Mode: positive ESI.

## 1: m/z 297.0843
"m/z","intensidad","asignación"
"297.084","89","C14H12F3N2O2+ (precursor)"
"279.232","14",""
"279.073","100","C14H10F3N2O+"
"264.051","21","C13H7F3N2O+•"
"259.068","9",""
"174.880","4",""
"136.946","4",""
"126.055","8","C6H8NO2+"
"95.085","8","C7H11+"
"84.081","11","C5H10N+"
"81.070","5","C6H9+"
"79.054","6","C6H7+"
"69.070","6","C5H9+"
"67.054","7","C5H7+"
Annotation?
[M+H]+ of C14H11F3N2O2: Flunixin, Cc1c(Nc2ncccc2C(=O)O)cccc1C(F)(F)F, or an isomer much like it. Class: Benzene and substituted derivatives. Confidence 0.97. Retention 1.8 min.
Chance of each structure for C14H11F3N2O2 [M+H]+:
0.41 Flunixin, Cc1c(Nc2ncccc2C(=O)O)cccc1C(F)(F)F
0.04 Cc1ccc(C(F)(F)F)cc1Nc1ncccc1C(=O)O
0.55 not listed

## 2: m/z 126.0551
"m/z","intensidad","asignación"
"126.055","67","C6H8NO2+ (precursor)"
"109.028","12","C6H5O2+"
"108.044","100","C6H6NO+"
"98.060","6","C5H8NO+"
"89.940","5",""
"84.960","10",""
"81.034","7","C5H5O+"
"80.049","23","C5H6N+"
"70.065","5","C4H8N+"
"55.054","4","C4H7+"
"53.039","6","C4H5+"
Identity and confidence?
The ion is C6H8NO2+. May be an in-source fragment. Confidence 1.00. Retention 1.8 min.

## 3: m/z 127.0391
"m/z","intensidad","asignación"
"127.039","92","C6H7O3+ (precursor)"
"109.028","100","C6H5O2+"
"85.028","8","C4H5O2+"
"82.065","7",""
"81.070","25",""
"81.033","48","C5H5O+"
"71.049","7","C4H7O+"
"69.034","5","C4H5O+"
"67.054","5",""
"57.034","6","C3H5O+"
"53.039","13","C4H5+"
Which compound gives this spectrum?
The ion is C6H7O3+. Confidence 1.00. Retention 1.8 min.

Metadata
Organism or sample type: Mus musculus
Mass spectrometer: Q Exactive
Study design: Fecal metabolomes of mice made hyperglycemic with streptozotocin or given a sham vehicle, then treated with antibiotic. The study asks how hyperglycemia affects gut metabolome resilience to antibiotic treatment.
Material: feces
Method: Q Exactive
Strain: C57BL/6J
Title: Hyperglycemic Gut Antibiotic Resilience
MassIVE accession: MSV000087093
